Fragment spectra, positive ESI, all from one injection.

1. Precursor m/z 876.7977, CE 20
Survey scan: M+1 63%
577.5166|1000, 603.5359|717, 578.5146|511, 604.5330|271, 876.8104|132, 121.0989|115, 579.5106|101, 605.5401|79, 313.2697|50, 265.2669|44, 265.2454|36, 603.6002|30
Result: Ion formula C55H106NO6+; adduct and structure open. Class: Glycerolipids. tR 8.9 min.
Peak formulas, by exact mass: 577.5166: C37H69O4+; 578.5146: C36H68NO4+; 603.5359: C39H71O4+; 604.5330: C38H70NO4+; 876.8104: precursor

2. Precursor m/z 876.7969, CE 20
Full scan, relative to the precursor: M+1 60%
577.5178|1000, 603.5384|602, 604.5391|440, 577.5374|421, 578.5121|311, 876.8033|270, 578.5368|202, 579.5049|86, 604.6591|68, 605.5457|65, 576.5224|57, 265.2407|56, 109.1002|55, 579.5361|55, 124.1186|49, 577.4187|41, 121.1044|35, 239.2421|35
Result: Ion formula C55H106NO6+; adduct and structure open. Class: Glycerolipids. tR 8.9 min.
Peak formulas, by exact mass: 109.1002: C8H13+; 576.5224: C33H70NO6+; 577.5178: C37H69O4+; 578.5121: C36H68NO4+; 579.5049: C36H67O5+; 579.5361: C37H71O4+; 603.5384: C39H71O4+; 876.8033: precursor

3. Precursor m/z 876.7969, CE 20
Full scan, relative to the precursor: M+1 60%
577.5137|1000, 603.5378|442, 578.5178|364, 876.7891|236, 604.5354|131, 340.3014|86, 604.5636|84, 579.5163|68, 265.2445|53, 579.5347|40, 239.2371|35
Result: Ion formula C55H106NO6+; adduct and structure open. tR 8.9 min.
Peak formulas, by exact mass: 340.3014: C24H38N+; 577.5137: C37H69O4+; 579.5347: C37H71O4+; 603.5378: C39H71O4+; 604.5354: C38H70NO4+; 604.5636: C39H74NO3+

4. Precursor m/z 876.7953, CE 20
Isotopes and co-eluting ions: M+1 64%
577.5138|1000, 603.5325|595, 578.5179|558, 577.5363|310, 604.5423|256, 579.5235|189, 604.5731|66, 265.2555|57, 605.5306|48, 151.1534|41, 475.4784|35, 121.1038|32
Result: Ion formula C55H106NO6+; adduct and structure open. Class: Glycerolipids. tR 8.9 min.
Peak formulas, by exact mass: 265.2555: C18H33O+; 577.5138: C37H69O4+; 578.5179: C36H68NO4+; 603.5325: C39H71O4+; 604.5731: C39H74NO3+

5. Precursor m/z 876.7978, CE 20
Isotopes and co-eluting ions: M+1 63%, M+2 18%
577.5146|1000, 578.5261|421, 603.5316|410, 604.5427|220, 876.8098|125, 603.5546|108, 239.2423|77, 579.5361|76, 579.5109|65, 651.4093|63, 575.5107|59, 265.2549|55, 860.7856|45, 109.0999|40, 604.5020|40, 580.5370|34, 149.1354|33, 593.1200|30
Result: triacylglycerol; TG 52:2; C55H102O6; [M+NH4]+. Sum composition; the individual chains are not resolved. tR 8.9 min.
Peak formulas, by exact mass: 109.0999: C8H13+; 265.2549: C18H33O+; 577.5146: C37H69O4+; 579.5361: C37H71O4+; 603.5316: C39H71O4+; 603.5546: C36H75O6+; 876.8098: precursor

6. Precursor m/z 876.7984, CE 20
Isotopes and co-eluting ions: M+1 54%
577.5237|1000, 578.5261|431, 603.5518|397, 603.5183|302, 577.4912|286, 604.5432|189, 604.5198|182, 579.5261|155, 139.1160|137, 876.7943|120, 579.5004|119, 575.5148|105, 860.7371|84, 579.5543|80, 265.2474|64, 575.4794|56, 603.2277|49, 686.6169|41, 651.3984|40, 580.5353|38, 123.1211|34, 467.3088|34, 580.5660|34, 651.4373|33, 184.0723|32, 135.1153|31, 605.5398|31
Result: Ion formula C55H106NO6+; adduct and structure open. tR 8.9 min.
Peak formulas, by exact mass: 577.5237: C37H69O4+; 579.5004: C36H67O5+; 603.5518: C36H75O6+; 876.7943: precursor

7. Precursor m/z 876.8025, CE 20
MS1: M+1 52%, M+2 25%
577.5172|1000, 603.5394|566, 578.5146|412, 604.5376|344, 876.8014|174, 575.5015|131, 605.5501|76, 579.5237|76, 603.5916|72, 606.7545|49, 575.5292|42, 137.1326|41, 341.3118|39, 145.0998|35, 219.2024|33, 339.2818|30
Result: Ion formula C55H106NO6+; adduct and structure open. Class: Glycerolipids. tR 8.9 min.
Peak formulas, by exact mass: 137.1326: C10H17+; 575.5015: C37H67O4+; 575.5292: C34H71O6+; 577.5172: C37H69O4+; 578.5146: C36H68NO4+; 603.5394: C39H71O4+; 605.5501: C39H73O4+; 876.8014: precursor

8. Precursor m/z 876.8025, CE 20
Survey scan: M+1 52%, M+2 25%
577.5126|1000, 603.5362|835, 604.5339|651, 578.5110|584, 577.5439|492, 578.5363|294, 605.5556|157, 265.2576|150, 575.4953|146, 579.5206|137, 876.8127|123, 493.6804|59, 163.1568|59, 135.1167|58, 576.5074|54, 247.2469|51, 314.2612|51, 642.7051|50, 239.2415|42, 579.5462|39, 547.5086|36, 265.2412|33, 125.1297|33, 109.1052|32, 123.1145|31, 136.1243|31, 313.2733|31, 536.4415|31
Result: Ion formula C55H106NO6+; adduct and structure open. tR 8.9 min.
Peak formulas, by exact mass: 135.1167: C10H15+; 577.5126: C37H69O4+; 578.5110: C36H68NO4+; 603.5362: C39H71O4+; 604.5339: C38H70NO4+; 605.5556: C39H73O4+

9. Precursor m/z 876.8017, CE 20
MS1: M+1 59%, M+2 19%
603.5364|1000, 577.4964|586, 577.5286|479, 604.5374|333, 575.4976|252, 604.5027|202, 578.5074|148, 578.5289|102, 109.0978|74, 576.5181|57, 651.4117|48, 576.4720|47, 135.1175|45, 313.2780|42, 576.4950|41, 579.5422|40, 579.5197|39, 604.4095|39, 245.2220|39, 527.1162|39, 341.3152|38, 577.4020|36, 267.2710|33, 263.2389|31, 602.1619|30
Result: [M+NH4]+ of TG 52:2, C55H102O6 (rule-based lipid annotation). Only the total of carbons and double bonds is known. tR 9.0 min.
Peak formulas, by exact mass: 135.1175: C10H15+; 575.4976: C37H67O4+; 576.4950: C36H66NO4+; 576.5181: C33H70NO6+; 603.5364: C39H71O4+

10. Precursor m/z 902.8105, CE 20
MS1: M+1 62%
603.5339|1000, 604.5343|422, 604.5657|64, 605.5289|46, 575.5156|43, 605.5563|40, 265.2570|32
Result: Ion formula C57H108NO6+; adduct and structure open. tR 9.0 min.
Peak formulas, by exact mass: 603.5339: C39H71O4+; 604.5657: C39H74NO3+; 605.5563: C39H73O4+

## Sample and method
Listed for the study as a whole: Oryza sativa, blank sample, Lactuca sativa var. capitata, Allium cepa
Acquired on: Waters Xevo G2 Q-Tof
This injection: organism: Momordica charantia var. pavel; tissue: leaf, stem; growth med: soil (promix and vermiculite)
Data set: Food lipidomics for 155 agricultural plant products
